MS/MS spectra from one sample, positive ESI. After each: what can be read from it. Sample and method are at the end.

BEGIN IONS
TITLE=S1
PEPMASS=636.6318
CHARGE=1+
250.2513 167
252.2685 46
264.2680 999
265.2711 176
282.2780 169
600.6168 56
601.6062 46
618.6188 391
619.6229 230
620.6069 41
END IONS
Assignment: Lipid: Cer 18:1;O2/23:0 (C41H81NO3, [M+H]+). Retention 541 s.
Peak formulas, by exact mass: 250.2513 C17H32N+; 252.2685 C17H34N+; 264.2680 C18H34N+; 282.2780 C18H36NO+; 618.6188 C41H80NO2+ (H2O lost)

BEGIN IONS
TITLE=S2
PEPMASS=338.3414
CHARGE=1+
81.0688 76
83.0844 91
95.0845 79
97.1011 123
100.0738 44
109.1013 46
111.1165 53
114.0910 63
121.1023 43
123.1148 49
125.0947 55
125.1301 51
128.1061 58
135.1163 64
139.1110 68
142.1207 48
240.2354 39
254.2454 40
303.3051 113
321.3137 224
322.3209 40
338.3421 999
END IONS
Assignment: Ion C22H44NO+, likely [M+H]+ of C22H43NO; structure open. Likely class: Fatty Acyls. Retention 405 s.
Peak formulas, by exact mass: 81.0688 C6H9+; 83.0844 C6H11+; 95.0845 C7H11+; 97.1011 C7H13+; 109.1013 C8H13+; 111.1165 C8H15+; 114.0910 C6H12NO+; 128.1061 C7H14NO+; 135.1163 C10H15+; 139.1110 C9H15O+ (C13H29N lost); 303.3051 C22H39+ (H2O + NH3 lost); 321.3137 C22H41O+ (NH3 lost); 338.3421 precursor

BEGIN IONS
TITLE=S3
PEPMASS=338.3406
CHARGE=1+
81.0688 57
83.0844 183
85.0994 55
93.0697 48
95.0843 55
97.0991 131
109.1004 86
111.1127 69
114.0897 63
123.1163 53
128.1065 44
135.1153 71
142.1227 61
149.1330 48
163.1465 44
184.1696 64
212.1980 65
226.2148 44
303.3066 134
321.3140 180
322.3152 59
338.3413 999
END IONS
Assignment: Ion C22H44NO+, likely [M+H]+ of C22H43NO; structure open. Likely class: Fatty Acyls. Retention 446 s.
Peak formulas, by exact mass: 81.0688 C6H9+; 83.0844 C6H11+; 93.0697 C7H9+; 95.0843 C7H11+; 109.1004 C8H13+; 123.1163 C9H15+; 128.1065 C7H14NO+; 142.1227 C8H16NO+ (C14H28 lost); 149.1330 C11H17+ (C11H27NO lost); 184.1696 C11H22NO+ (C11H22 lost); 226.2148 C14H28NO+ (C8H16 lost); 321.3140 C22H41O+ (NH3 lost); 338.3413 precursor

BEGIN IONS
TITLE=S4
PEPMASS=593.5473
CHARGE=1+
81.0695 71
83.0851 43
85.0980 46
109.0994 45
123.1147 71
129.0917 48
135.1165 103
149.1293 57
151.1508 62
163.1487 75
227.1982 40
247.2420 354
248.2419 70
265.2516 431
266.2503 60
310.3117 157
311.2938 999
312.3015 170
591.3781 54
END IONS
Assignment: The ion is C38H73O4+. Likely class: Fatty Acyls. Retention 510 s.
Peak formulas, by exact mass: 81.0695 C6H9+; 83.0851 C6H11+; 129.0917 C7H13O2+; 135.1165 C10H15+; 163.1487 C12H19+; 247.2420 C18H31+; 265.2516 C18H33O+; 311.2938 C20H39O2+

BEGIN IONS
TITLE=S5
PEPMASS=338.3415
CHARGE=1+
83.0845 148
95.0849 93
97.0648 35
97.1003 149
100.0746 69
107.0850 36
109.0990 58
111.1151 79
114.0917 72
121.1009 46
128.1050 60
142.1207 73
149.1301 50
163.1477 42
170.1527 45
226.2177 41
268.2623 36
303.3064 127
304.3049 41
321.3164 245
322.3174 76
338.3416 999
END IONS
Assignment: Ion C22H44NO+, likely [M+H]+ of C22H43NO; structure open. Likely class: Fatty Acyls. Retention 401 s.
Peak formulas, by exact mass: 83.0845 C6H11+; 95.0849 C7H11+; 97.0648 C6H9O+; 97.1003 C7H13+; 100.0746 C5H10NO+; 107.0850 C8H11+; 114.0917 C6H12NO+; 121.1009 C9H13+; 163.1477 C12H19+ (C10H25NO lost); 170.1527 C10H20NO+ (C12H24 lost); 226.2177 C14H28NO+ (C8H16 lost); 268.2623 C17H34NO+ (C5H10 lost); 321.3164 C22H41O+ (NH3 lost); 338.3416 precursor

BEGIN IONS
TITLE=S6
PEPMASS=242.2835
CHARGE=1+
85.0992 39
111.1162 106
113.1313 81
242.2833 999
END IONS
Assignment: The ion is C16H36N+. Likely class: Organonitrogen compounds. Retention 401 s.
Peak formulas, by exact mass: 111.1162 C8H15+ (C8H21N lost); 113.1313 C8H17+ (C8H19N lost); 242.2833 precursor

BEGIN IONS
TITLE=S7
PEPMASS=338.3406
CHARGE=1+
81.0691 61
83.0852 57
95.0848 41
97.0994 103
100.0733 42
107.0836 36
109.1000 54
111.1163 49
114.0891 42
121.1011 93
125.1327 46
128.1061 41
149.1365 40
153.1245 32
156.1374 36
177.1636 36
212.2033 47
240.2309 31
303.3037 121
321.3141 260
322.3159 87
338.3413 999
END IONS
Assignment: Ion C22H44NO+, likely [M+H]+ of C22H43NO; structure open. Likely class: Fatty Acyls. Retention 400 s.
Peak formulas, by exact mass: 81.0691 C6H9+; 83.0852 C6H11+; 95.0848 C7H11+; 109.1000 C8H13+; 111.1163 C8H15+; 121.1011 C9H13+; 125.1327 C9H17+; 128.1061 C7H14NO+; 156.1374 C9H18NO+ (C13H26 lost); 177.1636 C13H21+ (C9H23NO lost); 240.2309 C15H30NO+ (C7H14 lost); 303.3037 C22H39+ (H2O + NH3 lost); 321.3141 C22H41O+ (NH3 lost); 338.3413 precursor

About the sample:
MS platform: maXis
Run type: blank
Data set: AMG 500 09202016
Repository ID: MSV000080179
